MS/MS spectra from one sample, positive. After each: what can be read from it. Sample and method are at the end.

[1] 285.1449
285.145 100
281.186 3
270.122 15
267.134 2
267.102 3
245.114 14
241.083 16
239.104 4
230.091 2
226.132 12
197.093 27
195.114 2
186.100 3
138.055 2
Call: C13H21N2O5+; most likely C13H20N2O5 as [M+H]+. No structure assigned. Class: Carboxylic acids and derivatives. Eluted at 91 s.
Peak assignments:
  m/z 138.055 C7H8NO2+
  m/z 195.114 C10H15N2O2+
  m/z 197.093 C9H13N2O3+
  m/z 226.132 C11H18N2O3+•
  m/z 239.104 C11H15N2O4+
  m/z 241.083 C10H13N2O5+
  m/z 245.114 C10H17N2O5+
  m/z 267.134 C13H19N2O4+
  m/z 270.122 C12H18N2O5+•
  m/z 285.145 C13H21N2O5+ (precursor)
Candidates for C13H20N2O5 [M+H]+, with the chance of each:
  Palythene, CC=CNC1=C(OC)C(=NCC(=O)O)CC(O)(CO)C1 (0.49)
  something else (0.51)

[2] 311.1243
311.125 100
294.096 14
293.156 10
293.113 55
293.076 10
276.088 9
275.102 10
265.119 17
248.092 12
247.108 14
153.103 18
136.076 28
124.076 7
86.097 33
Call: C14H19N2O6+; most likely C14H18N2O6 as [M+H]+. No structure assigned. Eluted at 100 s.
Peak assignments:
  m/z 86.097 C5H12N+
  m/z 124.076 C7H10NO+
  m/z 136.076 C8H10NO+
  m/z 153.103 C8H13N2O+
  m/z 247.108 C13H15N2O3+
  m/z 248.092 C13H14NO4+
  m/z 265.119 C13H17N2O4+
  m/z 293.113 C14H17N2O5+
  m/z 311.125 C14H19N2O6+ (precursor)

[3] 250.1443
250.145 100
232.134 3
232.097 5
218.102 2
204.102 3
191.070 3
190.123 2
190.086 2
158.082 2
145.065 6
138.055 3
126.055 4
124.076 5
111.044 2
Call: Composition C14H20NO3+; not identified further. Eluted at 72 s.
Peak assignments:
  m/z 111.044 C6H7O2+
  m/z 124.076 C7H10NO+
  m/z 126.055 C6H8NO2+
  m/z 138.055 C7H8NO2+
  m/z 145.065 C10H9O+
  m/z 158.082 C7H12NO3+
  m/z 190.086 C11H12NO2+
  m/z 190.123 C12H16NO+
  m/z 191.070 C11H11O3+
  m/z 204.102 C12H14NO2+
  m/z 232.134 C14H18NO2+
  m/z 250.145 C14H20NO3+ (precursor)

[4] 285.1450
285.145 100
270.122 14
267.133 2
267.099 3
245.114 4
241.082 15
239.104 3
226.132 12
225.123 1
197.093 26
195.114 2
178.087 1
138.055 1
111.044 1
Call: Tentative: Palythene (C13H20N2O5, [M+H]+), C1(O)(CO)CC(=NCC(=O)O)C(OC)=C(NC=CC)C1, or a close isomer. Could also be CCC=NC1=C(OC)C(=NCC(=O)O)CC(O)(CO)C1. Class: Organic acids and derivatives > Carboxylic acids and derivatives. Eluted at 73 s.
Peak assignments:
  m/z 138.055 C7H8NO2+
  m/z 178.087 C10H12NO2+
  m/z 195.114 C10H15N2O2+
  m/z 197.093 C9H13N2O3+
  m/z 226.132 C11H18N2O3+•
  m/z 239.104 C11H15N2O4+
  m/z 241.082 C10H13N2O5+
  m/z 270.122 C12H18N2O5+•
  m/z 285.145 C13H21N2O5+ (precursor)

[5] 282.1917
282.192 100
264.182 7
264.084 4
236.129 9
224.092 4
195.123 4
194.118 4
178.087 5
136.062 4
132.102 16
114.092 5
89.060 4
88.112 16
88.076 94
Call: C12H28NO6+; most likely C12H27NO6 as [M+H]+. No structure assigned. Eluted at 80 s.
Peak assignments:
  m/z 88.076 C4H10NO+
  m/z 88.112 C5H14N+
  m/z 89.060 C4H9O2+
  m/z 114.092 C6H12NO+
  m/z 132.102 C6H14NO2+
  m/z 264.182 C12H26NO5+
  m/z 282.192 C12H28NO6+ (precursor)

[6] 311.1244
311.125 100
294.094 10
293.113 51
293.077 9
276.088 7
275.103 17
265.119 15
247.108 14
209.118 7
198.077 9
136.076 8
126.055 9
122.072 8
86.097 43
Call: Composition C14H19N2O6+; not identified further. Eluted at 83 s.
Peak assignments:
  m/z 86.097 C5H12N+
  m/z 126.055 C6H8NO2+
  m/z 136.076 C8H10NO+
  m/z 198.077 C9H12NO4+
  m/z 209.118 C12H17O3+
  m/z 247.108 C13H15N2O3+
  m/z 265.119 C13H17N2O4+
  m/z 275.103 C14H15N2O4+
  m/z 276.088 C14H14NO5+
  m/z 293.113 C14H17N2O5+
  m/z 311.125 C14H19N2O6+ (precursor)

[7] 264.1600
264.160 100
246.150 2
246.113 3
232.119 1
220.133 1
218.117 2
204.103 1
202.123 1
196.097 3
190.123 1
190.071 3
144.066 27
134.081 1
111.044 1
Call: Composition C15H22NO3+; not identified further. Eluted at 69 s.
Peak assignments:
  m/z 111.044 C6H7O2+
  m/z 134.081 C5H12NO3+
  m/z 144.066 C6H10NO3+
  m/z 196.097 C10H14NO3+
  m/z 202.123 C13H16NO+
  m/z 204.103 C12H14NO2+
  m/z 218.117 C13H16NO2+
  m/z 264.160 C15H22NO3+ (precursor)

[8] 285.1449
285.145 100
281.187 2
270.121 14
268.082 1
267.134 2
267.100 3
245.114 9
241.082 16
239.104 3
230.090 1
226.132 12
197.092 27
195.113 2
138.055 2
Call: C13H21N2O5+; most likely C13H20N2O5 as [M+H]+. No structure assigned. Class: Carboxylic acids and derivatives. Eluted at 85 s.
Peak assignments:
  m/z 138.055 C7H8NO2+
  m/z 195.113 C10H15N2O2+
  m/z 197.092 C9H13N2O3+
  m/z 226.132 C11H18N2O3+•
  m/z 241.082 C10H13N2O5+
  m/z 245.114 C10H17N2O5+
  m/z 267.134 C13H19N2O4+
  m/z 270.121 C12H18N2O5+•
  m/z 285.145 C13H21N2O5+ (precursor)
Candidates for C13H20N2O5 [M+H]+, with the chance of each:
  Palythene, CC=CNC1=C(OC)C(=NCC(=O)O)CC(O)(CO)C1 (0.49)
  something else (0.51)

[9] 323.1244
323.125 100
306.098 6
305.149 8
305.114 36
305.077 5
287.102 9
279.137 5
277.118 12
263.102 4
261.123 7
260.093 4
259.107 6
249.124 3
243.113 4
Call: Composition C15H19N2O6+; not identified further. Eluted at 92 s.
Peak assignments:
  m/z 243.113 C14H15N2O2+
  m/z 249.124 C13H17N2O3+
  m/z 259.107 C14H15N2O3+
  m/z 260.093 C14H14NO4+
  m/z 261.123 C14H17N2O3+
  m/z 263.102 C13H15N2O4+
  m/z 277.118 C14H17N2O4+
  m/z 287.102 C15H15N2O4+
  m/z 305.114 C15H17N2O5+
  m/z 306.098 C15H16NO6+
  m/z 323.125 C15H19N2O6+ (precursor)

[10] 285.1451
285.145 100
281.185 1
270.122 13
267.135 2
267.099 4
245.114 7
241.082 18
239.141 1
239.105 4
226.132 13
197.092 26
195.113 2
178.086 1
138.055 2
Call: C13H20N2O5, [M+H]+: Palythene or an isomer (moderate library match). CC=CNC1=C(OC)C(=NCC(=O)O)CC(O)(CO)C1 Ambiguous: CCC=NC1=C(OC)C(=NCC(=O)O)CC(O)(CO)C1 fits too. Belongs to Carboxylic acids and derivatives. Eluted at 79 s.
Peak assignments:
  m/z 138.055 C7H8NO2+
  m/z 178.086 C10H12NO2+
  m/z 195.113 C10H15N2O2+
  m/z 197.092 C9H13N2O3+
  m/z 226.132 C11H18N2O3+•
  m/z 241.082 C10H13N2O5+
  m/z 267.135 C13H19N2O4+
  m/z 270.122 C12H18N2O5+•
  m/z 285.145 C13H21N2O5+ (precursor)

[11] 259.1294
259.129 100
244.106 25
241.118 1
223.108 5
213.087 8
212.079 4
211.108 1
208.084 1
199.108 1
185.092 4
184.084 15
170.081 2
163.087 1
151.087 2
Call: C11H19N2O5+; most likely C11H18N2O5 as [M+H]+. No structure assigned. Eluted at 39 s.
Peak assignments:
  m/z 151.087 C8H11N2O+
  m/z 163.087 C9H11N2O+
  m/z 170.081 C8H12NO3+
  m/z 184.084 C8H12N2O3+•
  m/z 185.092 C8H13N2O3+
  m/z 199.108 C9H15N2O3+
  m/z 211.108 C10H15N2O3+
  m/z 212.079 C9H12N2O4+•
  m/z 213.087 C9H13N2O4+
  m/z 223.108 C11H15N2O3+
  m/z 241.118 C11H17N2O4+
  m/z 244.106 C10H16N2O5+•
  m/z 259.129 C11H19N2O5+ (precursor)
Candidates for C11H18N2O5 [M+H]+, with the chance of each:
  aplysiapalythine C, CN=C1CC(O)(CO)CC(NCC(=O)O)=C1OC (0.29)
  COC1=C(NC=C(O)CO)CC(O)(CO)CC1=N (in silico) (0.06)
  something else (0.65)

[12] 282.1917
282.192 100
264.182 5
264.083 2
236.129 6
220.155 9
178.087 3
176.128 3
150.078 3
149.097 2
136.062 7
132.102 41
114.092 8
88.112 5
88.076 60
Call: C12H28NO6+; most likely C12H27NO6 as [M+H]+. No structure assigned. Eluted at 74 s.
Peak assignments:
  m/z 88.076 C4H10NO+
  m/z 88.112 C5H14N+
  m/z 114.092 C6H12NO+
  m/z 132.102 C6H14NO2+
  m/z 176.128 C8H18NO3+
  m/z 220.155 C10H22NO4+
  m/z 282.192 C12H28NO6+ (precursor)
Candidates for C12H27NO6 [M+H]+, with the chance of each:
  OCCNCCOCCOCCOCCOCCO (0.10)
  something else (0.90)

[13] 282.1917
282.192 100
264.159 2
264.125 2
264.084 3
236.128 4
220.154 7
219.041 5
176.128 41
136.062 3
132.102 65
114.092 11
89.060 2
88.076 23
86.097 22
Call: Composition C12H28NO6+; not identified further. Eluted at 62 s.
Peak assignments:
  m/z 86.097 C5H12N+
  m/z 88.076 C4H10NO+
  m/z 114.092 C6H12NO+
  m/z 132.102 C6H14NO2+
  m/z 176.128 C8H18NO3+
  m/z 220.154 C10H22NO4+
  m/z 282.192 C12H28NO6+ (precursor)

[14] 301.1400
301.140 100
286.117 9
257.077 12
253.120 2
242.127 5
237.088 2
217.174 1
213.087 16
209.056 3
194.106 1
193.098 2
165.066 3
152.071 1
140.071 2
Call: C13H21N2O6+; most likely C13H20N2O6 as [M+H]+. No structure assigned. Class: Carboxylic acids and derivatives. Eluted at 57 s.
Peak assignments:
  m/z 140.071 C7H10NO2+
  m/z 152.071 C8H10NO2+
  m/z 165.066 C8H9N2O2+
  m/z 193.098 C10H13N2O2+
  m/z 213.087 C9H13N2O4+
  m/z 237.088 C11H13N2O4+
  m/z 242.127 C11H18N2O4+•
  m/z 257.077 C10H13N2O6+
  m/z 286.117 C12H18N2O6+•
  m/z 301.140 C13H21N2O6+ (precursor)

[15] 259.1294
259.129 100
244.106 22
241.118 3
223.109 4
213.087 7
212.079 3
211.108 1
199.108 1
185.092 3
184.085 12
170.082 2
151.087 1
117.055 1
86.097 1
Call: C11H19N2O5+; most likely C11H18N2O5 as [M+H]+. No structure assigned. Eluted at 63 s.
Peak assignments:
  m/z 86.097 C5H12N+
  m/z 117.055 C5H9O3+
  m/z 151.087 C8H11N2O+
  m/z 170.082 C8H12NO3+
  m/z 184.085 C8H12N2O3+•
  m/z 185.092 C8H13N2O3+
  m/z 199.108 C9H15N2O3+
  m/z 211.108 C10H15N2O3+
  m/z 212.079 C9H12N2O4+•
  m/z 213.087 C9H13N2O4+
  m/z 223.109 C11H15N2O3+
  m/z 241.118 C11H17N2O4+
  m/z 244.106 C10H16N2O5+•
  m/z 259.129 C11H19N2O5+ (precursor)
Candidates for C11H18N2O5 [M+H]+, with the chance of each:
  aplysiapalythine C, CN=C1CC(O)(CO)CC(NCC(=O)O)=C1OC (0.29)
  COC1=C(NC=C(O)CO)CC(O)(CO)CC1=N (in silico) (0.06)
  something else (0.65)

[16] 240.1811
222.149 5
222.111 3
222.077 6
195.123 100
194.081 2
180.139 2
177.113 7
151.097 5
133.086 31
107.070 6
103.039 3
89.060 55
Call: C10H26NO5+; most likely C10H22O5 as [M+NH4]+. No structure assigned. Class: Organooxygen compounds. Eluted at 70 s.
Peak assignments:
  m/z 89.060 C4H9O2+
  m/z 107.070 C4H11O3+
  m/z 151.097 C6H15O4+
  m/z 177.113 C8H17O4+
  m/z 195.123 C8H19O5+
Candidates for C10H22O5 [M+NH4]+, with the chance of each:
  3,6,9,12-Tetraoxatetradecan-1-ol, CCOCCOCCOCCOCCO (0.43)
  something else (0.57)

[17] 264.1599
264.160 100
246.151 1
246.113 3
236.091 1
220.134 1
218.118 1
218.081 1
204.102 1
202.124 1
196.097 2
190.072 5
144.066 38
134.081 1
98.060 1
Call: Composition C15H22NO3+; not identified further. Eluted at 75 s.
Peak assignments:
  m/z 144.066 C6H10NO3+
  m/z 196.097 C10H14NO3+
  m/z 264.160 C15H22NO3+ (precursor)

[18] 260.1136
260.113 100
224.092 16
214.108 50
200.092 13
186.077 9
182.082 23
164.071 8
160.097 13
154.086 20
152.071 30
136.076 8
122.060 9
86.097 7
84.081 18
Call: C11H18NO6+; most likely C11H17NO6 as [M+H]+. No structure assigned. Class: Carboxylic acids and derivatives. Eluted at 65 s.
Peak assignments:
  m/z 84.081 C5H10N+
  m/z 86.097 C5H12N+
  m/z 122.060 C7H8NO+
  m/z 136.076 C8H10NO+
  m/z 152.071 C8H10NO2+
  m/z 154.086 C8H12NO2+
  m/z 160.097 C7H14NO3+
  m/z 164.071 C9H10NO2+
  m/z 182.082 C9H12NO3+
  m/z 186.077 C8H12NO4+
  m/z 200.092 C9H14NO4+
  m/z 214.108 C10H16NO4+
  m/z 224.092 C11H14NO4+
  m/z 260.113 C11H18NO6+ (precursor)

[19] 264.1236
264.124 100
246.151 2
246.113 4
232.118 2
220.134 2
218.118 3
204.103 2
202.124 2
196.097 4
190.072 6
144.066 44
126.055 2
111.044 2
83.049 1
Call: C14H18NO4+; most likely C14H17NO4 as [M+H]+. No structure assigned. Eluted at 70 s.
Peak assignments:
  m/z 144.066 C6H10NO3+
  m/z 196.097 C10H14NO3+
  m/z 218.118 C13H16NO2+
  m/z 246.113 C14H16NO3+
  m/z 264.124 C14H18NO4+ (precursor)
Candidates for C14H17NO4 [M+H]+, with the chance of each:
  2-morpholin-4-yl-4-oxo-4-phenylbutanoic acid, O=C(CC(C(=O)O)N1CCOCC1)c1ccccc1 (0.31)
  something else (0.69)

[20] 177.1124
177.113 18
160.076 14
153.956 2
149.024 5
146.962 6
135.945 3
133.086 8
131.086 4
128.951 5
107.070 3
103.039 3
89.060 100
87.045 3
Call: Composition C8H17O4+; not identified further. Eluted at 102 s.
Peak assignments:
  m/z 89.060 C4H9O2+
  m/z 177.113 C8H17O4+ (precursor)

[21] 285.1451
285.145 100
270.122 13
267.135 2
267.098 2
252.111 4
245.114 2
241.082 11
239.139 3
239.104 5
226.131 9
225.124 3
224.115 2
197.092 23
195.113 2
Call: Level 3: C13H20N2O5 | [M+H]+ | Palythene or isomer | CC=CNC1=C(OC)C(=NCC(=O)O)CC(O)(CO)C1 The isomer CCC=NC1=C(OC)C(=NCC(=O)O)CC(O)(CO)C1 fits about as well. Compound class: Organic acids and derivatives / Carboxylic acids and derivatives. Eluted at 67 s.
Peak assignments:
  m/z 195.113 C10H15N2O2+
  m/z 197.092 C9H13N2O3+
  m/z 226.131 C11H18N2O3+•
  m/z 239.104 C11H15N2O4+
  m/z 241.082 C10H13N2O5+
  m/z 267.135 C13H19N2O4+
  m/z 270.122 C12H18N2O5+•
  m/z 285.145 C13H21N2O5+ (precursor)

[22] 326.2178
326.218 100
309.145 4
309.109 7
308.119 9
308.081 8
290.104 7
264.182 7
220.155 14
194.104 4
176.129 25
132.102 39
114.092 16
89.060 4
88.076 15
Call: C14H32NO7+; most likely C14H31NO7 as [M+H]+. No structure assigned. Eluted at 90 s.
Peak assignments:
  m/z 88.076 C4H10NO+
  m/z 89.060 C4H9O2+
  m/z 114.092 C6H12NO+
  m/z 132.102 C6H14NO2+
  m/z 176.129 C8H18NO3+
  m/z 220.155 C10H22NO4+
  m/z 326.218 C14H32NO7+ (precursor)

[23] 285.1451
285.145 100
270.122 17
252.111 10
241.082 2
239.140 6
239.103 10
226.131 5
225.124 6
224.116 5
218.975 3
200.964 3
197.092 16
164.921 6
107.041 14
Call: C13H21N2O5+; most likely C13H20N2O5 as [M+H]+. No structure assigned. Class: Carboxylic acids and derivatives. Eluted at 40 s.
Peak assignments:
  m/z 197.092 C9H13N2O3+
  m/z 224.116 C11H16N2O3+•
  m/z 225.124 C11H17N2O3+
  m/z 226.131 C11H18N2O3+•
  m/z 239.103 C11H15N2O4+
  m/z 239.140 C12H19N2O3+
  m/z 241.082 C10H13N2O5+
  m/z 252.111 C12H16N2O4+•
  m/z 270.122 C12H18N2O5+•
  m/z 285.145 C13H21N2O5+ (precursor)
Candidates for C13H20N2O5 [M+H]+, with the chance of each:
  Palythene, CC=CNC1=C(OC)C(=NCC(=O)O)CC(O)(CO)C1 (0.19)
  something else (0.81)

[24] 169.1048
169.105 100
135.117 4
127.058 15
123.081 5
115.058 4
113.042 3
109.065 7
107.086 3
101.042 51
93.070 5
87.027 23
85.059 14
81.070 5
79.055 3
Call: Composition C10H17S+; not identified further. Eluted at 92 s.
Peak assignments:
  m/z 79.055 C6H7+
  m/z 81.070 C6H9+
  m/z 87.027 C4H7S+
  m/z 93.070 C7H9+
  m/z 101.042 C5H9S+
  m/z 107.086 C8H11+
  m/z 113.042 C6H9S+
  m/z 115.058 C6H11S+
  m/z 127.058 C7H11S+
  m/z 135.117 C10H15+
  m/z 169.105 C10H17S+ (precursor)

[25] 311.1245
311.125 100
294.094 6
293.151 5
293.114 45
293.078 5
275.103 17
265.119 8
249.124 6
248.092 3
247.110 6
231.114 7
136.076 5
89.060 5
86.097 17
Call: C14H19N2O6+; most likely C14H18N2O6 as [M+H]+. No structure assigned. Eluted at 68 s.
Peak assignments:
  m/z 86.097 C5H12N+
  m/z 89.060 C4H9O2+
  m/z 136.076 C8H10NO+
  m/z 231.114 C13H15N2O2+
  m/z 248.092 C13H14NO4+
  m/z 249.124 C13H17N2O3+
  m/z 265.119 C13H17N2O4+
  m/z 275.103 C14H15N2O4+
  m/z 293.114 C14H17N2O5+
  m/z 311.125 C14H19N2O6+ (precursor)

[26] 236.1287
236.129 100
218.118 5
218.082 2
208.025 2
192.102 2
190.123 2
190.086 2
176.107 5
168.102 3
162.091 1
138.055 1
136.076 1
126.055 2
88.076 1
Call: Composition C13H18NO3+; not identified further. Eluted at 67 s.
Peak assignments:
  m/z 88.076 C4H10NO+
  m/z 126.055 C6H8NO2+
  m/z 136.076 C8H10NO+
  m/z 138.055 C7H8NO2+
  m/z 162.091 C10H12NO+
  m/z 168.102 C9H14NO2+
  m/z 176.107 C11H14NO+
  m/z 190.086 C11H12NO2+
  m/z 190.123 C12H16NO+
  m/z 192.102 C11H14NO2+
  m/z 218.118 C13H16NO2+
  m/z 236.129 C13H18NO3+ (precursor)

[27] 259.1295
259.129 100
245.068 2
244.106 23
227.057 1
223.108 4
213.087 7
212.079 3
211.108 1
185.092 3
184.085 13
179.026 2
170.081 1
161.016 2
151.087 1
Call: C11H19N2O5+; most likely C11H18N2O5 as [M+H]+. No structure assigned. Eluted at 44 s.
Peak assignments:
  m/z 151.087 C8H11N2O+
  m/z 170.081 C8H12NO3+
  m/z 184.085 C8H12N2O3+•
  m/z 185.092 C8H13N2O3+
  m/z 211.108 C10H15N2O3+
  m/z 212.079 C9H12N2O4+•
  m/z 213.087 C9H13N2O4+
  m/z 223.108 C11H15N2O3+
  m/z 244.106 C10H16N2O5+•
  m/z 259.129 C11H19N2O5+ (precursor)
Candidates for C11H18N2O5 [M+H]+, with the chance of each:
  aplysiapalythine C, CN=C1CC(O)(CO)CC(NCC(=O)O)=C1OC (0.29)
  COC1=C(NC=C(O)CO)CC(O)(CO)CC1=N (in silico) (0.06)
  something else (0.65)

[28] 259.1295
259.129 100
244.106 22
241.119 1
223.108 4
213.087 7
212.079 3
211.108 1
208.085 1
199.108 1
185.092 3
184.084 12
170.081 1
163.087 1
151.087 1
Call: C11H19N2O5+; most likely C11H18N2O5 as [M+H]+. No structure assigned. Eluted at 57 s.
Peak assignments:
  m/z 151.087 C8H11N2O+
  m/z 163.087 C9H11N2O+
  m/z 170.081 C8H12NO3+
  m/z 184.084 C8H12N2O3+•
  m/z 185.092 C8H13N2O3+
  m/z 199.108 C9H15N2O3+
  m/z 211.108 C10H15N2O3+
  m/z 212.079 C9H12N2O4+•
  m/z 213.087 C9H13N2O4+
  m/z 223.108 C11H15N2O3+
  m/z 241.119 C11H17N2O4+
  m/z 244.106 C10H16N2O5+•
  m/z 259.129 C11H19N2O5+ (precursor)
Candidates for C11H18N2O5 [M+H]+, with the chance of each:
  aplysiapalythine C, CN=C1CC(O)(CO)CC(NCC(=O)O)=C1OC (0.29)
  COC1=C(NC=C(O)CO)CC(O)(CO)CC1=N (in silico) (0.06)
  something else (0.65)

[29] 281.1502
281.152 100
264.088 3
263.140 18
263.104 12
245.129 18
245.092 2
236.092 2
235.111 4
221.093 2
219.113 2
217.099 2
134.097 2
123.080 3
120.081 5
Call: Composition C14H21N2O4+; not identified further. Eluted at 100 s.
Peak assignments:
  m/z 120.081 C8H10N+
  m/z 134.097 C9H12N+
  m/z 219.113 C12H15N2O2+
  m/z 221.093 C11H13N2O3+
  m/z 236.092 C12H14NO4+
  m/z 245.129 C14H17N2O2+
  m/z 263.140 C14H19N2O3+
  m/z 281.152 C14H21N2O4+ (precursor)

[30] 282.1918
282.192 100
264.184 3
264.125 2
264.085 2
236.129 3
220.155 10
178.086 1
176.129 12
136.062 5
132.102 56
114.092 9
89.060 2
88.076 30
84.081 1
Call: C12H28NO6+; most likely C12H27NO6 as [M+H]+. No structure assigned. Eluted at 68 s.
Peak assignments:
  m/z 88.076 C4H10NO+
  m/z 114.092 C6H12NO+
  m/z 132.102 C6H14NO2+
  m/z 176.129 C8H18NO3+
  m/z 220.155 C10H22NO4+
  m/z 282.192 C12H28NO6+ (precursor)

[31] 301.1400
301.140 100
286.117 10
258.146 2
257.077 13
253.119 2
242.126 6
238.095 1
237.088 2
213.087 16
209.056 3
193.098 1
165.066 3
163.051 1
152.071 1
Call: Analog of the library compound (CCC=NC1=C(OC)C(=NCC(=O)O)CC(O)(CO)C1); mass difference +15.9949, +O. So [M+H]+ of C13H20N2O6. Treat the relationship as a lead only. Eluted at 63 s.
Peak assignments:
  m/z 193.098 C10H13N2O2+
  m/z 213.087 C9H13N2O4+
  m/z 242.126 C11H18N2O4+•
  m/z 257.077 C10H13N2O6+
  m/z 286.117 C12H18N2O6+•
  m/z 301.140 C13H21N2O6+ (precursor)

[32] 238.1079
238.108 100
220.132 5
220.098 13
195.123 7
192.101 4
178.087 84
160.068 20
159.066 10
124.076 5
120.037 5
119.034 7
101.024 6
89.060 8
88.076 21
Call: C12H16NO4+; most likely C12H15NO4 as [M+H]+. No structure assigned. Eluted at 70 s.
Peak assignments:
  m/z 88.076 C4H10NO+
  m/z 89.060 C4H9O2+
  m/z 101.024 C4H5O3+
  m/z 119.034 C4H7O4+
  m/z 124.076 C7H10NO+
  m/z 159.066 C7H11O4+
  m/z 178.087 C10H12NO2+
  m/z 192.101 C11H14NO2+
  m/z 220.098 C12H14NO3+
  m/z 238.108 C12H16NO4+ (precursor)

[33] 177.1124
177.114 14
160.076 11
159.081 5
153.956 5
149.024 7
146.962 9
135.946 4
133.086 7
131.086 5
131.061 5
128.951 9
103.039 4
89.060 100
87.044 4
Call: Composition C8H17O4+; not identified further. Eluted at 90 s.
Peak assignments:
  m/z 89.060 C4H9O2+
  m/z 177.114 C8H17O4+ (precursor)

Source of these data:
Source given for the study: environmental samples
MS platform: Q Exactive
Study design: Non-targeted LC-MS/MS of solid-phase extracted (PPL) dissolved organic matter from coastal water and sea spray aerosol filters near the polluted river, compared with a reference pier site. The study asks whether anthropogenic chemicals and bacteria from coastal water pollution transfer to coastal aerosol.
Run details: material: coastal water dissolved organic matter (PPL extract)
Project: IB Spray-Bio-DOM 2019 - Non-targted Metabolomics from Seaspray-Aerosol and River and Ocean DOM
